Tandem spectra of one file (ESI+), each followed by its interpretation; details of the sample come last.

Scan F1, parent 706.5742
high, over 20%: 71.0856 [C5H11+]; 565.5532 [C37H73O3+]
mid, 5 to 20%: 57.0336 [C3H5O+]; 57.0702 [C4H9+]; 68.1018; 85.1012 [C6H13+]; 187.1549; 297.3004; 676.6650
Result: Composition C39H81NO7P+; not identified further. Class: Glycerophospholipids.

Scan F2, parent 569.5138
high, over 20%: 313.2727 [C19H37O3+]; 551.5020 [C35H67O4+ (H2O lost)]
mid, 5 to 20%: 57.0700 [C4H9+]; 117.0836; 163.1878; 163.8396; 458.6958; 517.1037
Result: Ion formula probably C35H69O5+.

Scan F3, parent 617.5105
high, over 20%: 617.5096 [C37H70NaO5+ precursor]
low, up to 5%: 61.0047; 167.0857 [C13H11+]; 286.8199
Result: Ion formula probably C37H70NaO5+.

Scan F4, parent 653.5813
high, over 20%: 59.0605 [C2H7N2+]
mid, 5 to 20%: 55.0697; 172.8024; 224.1398; 299.9722; 365.3728; 447.4016 [C26H55O5+]; 542.9673; 563.2443
low, up to 5%: 75.8991
Result: Composition C39H77N2O5+; not identified further. Another ion of the same compound would help confirm this.

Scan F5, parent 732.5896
high, over 20%: 71.0855 [C5H11+]; 591.5693 [C39H75O3+]
mid, 5 to 20%: 57.0336 [C3H5O+]; 57.0701 [C4H9+]; 85.1009 [C6H13+]
low, up to 5%: 99.1166; 184.0729 [C5H15NO4P+]; 308.2946
Result: Composition C41H83NO7P+; not identified further. Class: Glycerophospholipids.

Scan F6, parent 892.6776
high, over 20%: 184.0727 [C5H15NO4P+]; 341.3515; 342.3559; 605.5939; 606.5978 [C43H76N+]
mid, 5 to 20%: 102.8837; 171.9131; 250.2645; 302.9637; 338.3058 [C21H40NO2+]; 475.3348 [C36H43+]; 719.9876; 770.8698
Result: phosphatidylcholine; PC 44:5; C52H94NO8P; [M+H]+. Only the total of carbons and double bonds is known.

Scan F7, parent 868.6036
high, over 20%: 184.0727
mid, 5 to 20%: 207.9973 [C3H8NNaO6P+]
low, up to 5%: 86.0717; 187.0356; 661.6114
Result: Composition C46H88NNaO10P+; not identified further. Class: Glycerophospholipids. Another ion of the same compound would help confirm this.

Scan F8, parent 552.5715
high, over 20%: 268.2983 [C18H38N+]; 284.2927 [C18H38NO+]; 534.5574 [C36H72NO+ (H2O lost)]; 552.5678 [C36H74NO2+ precursor]
mid, 5 to 20%: 77.0235; 112.0762 [C6H10NO+]; 135.9782; 150.0215; 269.0598
Result: C36H74NO2+; most likely C36H73NO2 as [M+H]+. No structure assigned.
Chance of each structure for C36H73NO2 [M+H]+: 30% N-[(2S,3R)-3-hydroxyoctadecan-2-yl]octadecanamide, CCCCCCCCCCCCCCCCCC(=O)NC(C)C(O)CCCCCCCCCCCCCCC | 4% N-(12-hydroxyoctadecyl)octadecanamide, CCCCCCCCCCCCCCCCCC(=O)NCCCCCCCCCCCC(O)CCCCCC | 66% other

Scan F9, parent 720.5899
high, over 20%: 184.0723 [C5H15NO4P+]; 579.5646; 605.5462 [C39H73O4+]
mid, 5 to 20%: 57.0700 [C4H9+]; 71.0853 [C5H11+]; 85.1012 [C6H13+]; 178.8479; 261.8453; 350.9833
Result: Composition C40H83NO7P+; not identified further. Class: Glycerophospholipids.

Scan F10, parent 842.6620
high, over 20%: 184.0727 [C5H15NO4P+]
mid, 5 to 20%: 842.6569 [C48H93NO8P+ precursor]
low, up to 5%: 69.0203; 184.9381; 197.1390; 349.0622; 358.4338; 376.2363; 395.1501; 639.0903
Result: Fragments are those of a phosphatidylcholine. Mass fits PC 40:2, C48H92NO8P, as [M+H]+. Only the total of carbons and double bonds is known.

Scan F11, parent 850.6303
high, over 20%: 183.0708; 184.0734 [C5H15NO4P+]; 262.9058; 360.8811; 423.3815 [C27H51O3+]; 709.6096 [C47H81O4+]
mid, 5 to 20%: 98.0555; 107.9693; 110.9016; 130.9221; 152.1813
Result: Composition C49H89NO8P+; not identified further.

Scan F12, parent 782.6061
high, over 20%: 363.2871 [C23H39O3+]; 391.3197 [C25H43O3+]; 392.2898 [C20H43NO4P+]
mid, 5 to 20%: 85.8663; 95.0854 [C7H11+]; 96.0283 [CH6NO4+]; 420.3175; 605.4504 [C33H66O7P+]; 641.5840 [C43H77O3+]
Result: C45H85NO7P+; most likely C45H84NO7P as [M+H]+. No structure assigned. Class: Glycerophospholipids.

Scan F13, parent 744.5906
high, over 20%: 339.2885 [C21H39O3+]; 353.3041 [C22H41O3+]; 406.3067 [C21H45NO4P+]
mid, 5 to 20%: 81.0697 [C6H9+]; 123.9020; 132.8521; 133.8788; 135.1160 [C10H15+]; 217.0417; 325.2756 [C23H35N+•]; 367.3224
Result: Ion formula probably C42H83NO7P+.

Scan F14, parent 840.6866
high, over 20%: 99.9932; 184.0727 [C5H15NO4P+]; 642.6118
mid, 5 to 20%: 163.7938; 423.8599; 498.5648; 511.8443
Result: The ion is best explained as C49H95NO7P+.

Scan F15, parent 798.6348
high, over 20%: 86.0963 [C5H12N+]; 739.5598 [C41H81NaO7P+ (C3H9N lost)]; 763.0224
mid, 5 to 20%: 109.0832; 189.9235; 315.7899; 321.1819; 371.7005; 540.3214
Result: Lipid PC O-36:0 (C44H90NO7P, [M+Na]+); chains and positions are not fixed. Another ion of the same compound would help confirm this.

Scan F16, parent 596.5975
high, over 20%: 129.9414; 180.1876; 225.9437; 500.6849; 578.5837 [C38H76NO2+ (H2O lost)]
Result: Composition C38H78NO3+; not identified further. Class: Sphingolipids.

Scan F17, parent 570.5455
high, over 20%: 240.2672 [C16H34N+]; 313.2725 [C19H37O3+]
low, up to 5%: 56.0539; 87.0134; 104.0133; 128.8342; 149.1604; 256.0875
Result: Composition C35H72NO4+; not identified further. Class: Glycerolipids.

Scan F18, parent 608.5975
high, over 20%: 250.2525 [C17H32N+]; 264.2675 [C18H34N+]
mid, 5 to 20%: 74.1018; 116.9589; 236.2366 [C16H30N+]; 590.5807
Result: C39H78NO3+; most likely C39H77NO3 as [M+H]+. No structure assigned. Class: Sphingolipids.

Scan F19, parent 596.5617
high, over 20%: 313.2730 [C19H37O3+]; 339.2879 [C21H39O3+]
mid, 5 to 20%: 90.0562; 90.9284; 327.2995; 367.9025; 498.1763; 530.3539
Result: Ion formula probably C37H74NO4+.

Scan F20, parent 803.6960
high, over 20%: 184.0726 [C5H15NO4P+]
mid, 5 to 20%: 185.0765
Result: C46H96N2O6P+; most likely C46H95N2O6P as [M+H]+. No structure assigned. Class: Sphingolipids.

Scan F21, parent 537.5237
high, over 20%: 57.0337 [C3H5O+]; 57.0700 [C4H9+]; 71.0855 [C5H11+]; 85.1009 [C6H13+]; 537.5204 [C35H69O3+ precursor]
mid, 5 to 20%: 56.9333; 89.0269; 96.0785; 107.0348; 150.9813; 255.8523; 337.2589; 371.1448; 488.2949; 515.8257; 527.6060; 533.1096
Result: Composition C35H69O3+; not identified further. Another ion of the same compound would help confirm this.

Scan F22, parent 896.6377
high, over 20%: 184.0727
mid, 5 to 20%: 207.9973 [C3H8NNaO6P+]
low, up to 5%: 209.7576; 376.9282; 463.2471; 474.7788; 584.3588; 711.6216
Result: Composition C48H92NNaO10P+; not identified further.

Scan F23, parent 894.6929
high, over 20%: 184.0727 [C5H15NO4P+]
mid, 5 to 20%: 341.3513; 342.3547; 608.6104 [C43H78N+]
Result: C52H97NO8P+; most likely C52H96NO8P as [M+H]+. No structure assigned. Class: Glycerophospholipids.

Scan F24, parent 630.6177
high, over 20%: 264.2671 [C18H34N+]; 630.6157 [C42H80NO2+ precursor]
mid, 5 to 20%: 75.0510; 97.0382; 98.1181; 113.1305; 144.1510; 235.0208; 282.2759; 535.7014
Result: Ion formula probably C42H80NO2+. Class: Sphingolipids.

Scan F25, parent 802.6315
high, over 20%: 184.0730 [C5H15NO4P+]; 661.6099 [C43H81O4+]
mid, 5 to 20%: 402.0075
low, up to 5%: 112.0751; 163.8793; 179.8584; 605.6252; 655.5195 [C42H72O3P+]
Result: Composition C45H89NO8P+; not identified further. Class: Glycerophospholipids.

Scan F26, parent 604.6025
high, over 20%: 264.2671 [C18H34N+]; 282.2775 [C18H36NO+]
mid, 5 to 20%: 73.9474; 96.9904; 227.1147; 273.2932; 447.0419
Result: Ion formula probably C40H78NO2+. Class: Sphingolipids.

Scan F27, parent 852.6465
high, over 20%: 425.3974 [C27H53O3+]; 711.6246 [C47H83O4+]
mid, 5 to 20%: 79.0699; 184.0731 [C5H15NO4P+]; 195.9265; 213.9617; 483.4196 [C33H55O2+]; 803.9478; 804.5842 [C47H83NO7P+ (C2H8O lost)]; 840.8973
Result: Composition C49H91NO8P+; not identified further. Class: Glycerophospholipids.

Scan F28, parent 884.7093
high, over 20%: 184.0729 [C5H15NO4P+]
mid, 5 to 20%: 70.9336; 110.9923; 209.0843; 268.2200; 318.7866; 356.4336; 410.4333 [C27H56NO+]; 667.3658; 884.7025 [C51H99NO8P+ precursor]
Result: Ion formula probably C51H99NO8P+. Class: Glycerophospholipids.

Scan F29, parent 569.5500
high, over 20%: 57.0699 [C4H9+]; 71.0854 [C5H11+]; 85.1006 [C6H13+]; 313.2720 [C19H37O3+]; 551.5327
mid, 5 to 20%: 58.0005; 123.0648 [C4H11O4+]; 133.0820; 251.8548; 341.2727
Result: Composition C36H73O4+; not identified further. Class: Glycerolipids.

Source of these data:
Source: Homo sapiens
MS platform: Thermo Q Exactive Orbitrap
Preparation in this study: Monophasic extraction of cell plates with butanol-methanol 1:1; reversed-phase Acquity CSH C18 (100 x 2.1 mm, 1.7 um) on Q Exactive Orbitrap, positive mode.
Genotype: THEM6 overexpression
Extract: butanol-methanol 1:1
Strain: CWR22res
Material: prostate cancer cells
Run details: condition: CWR22res_T6_OE
Study: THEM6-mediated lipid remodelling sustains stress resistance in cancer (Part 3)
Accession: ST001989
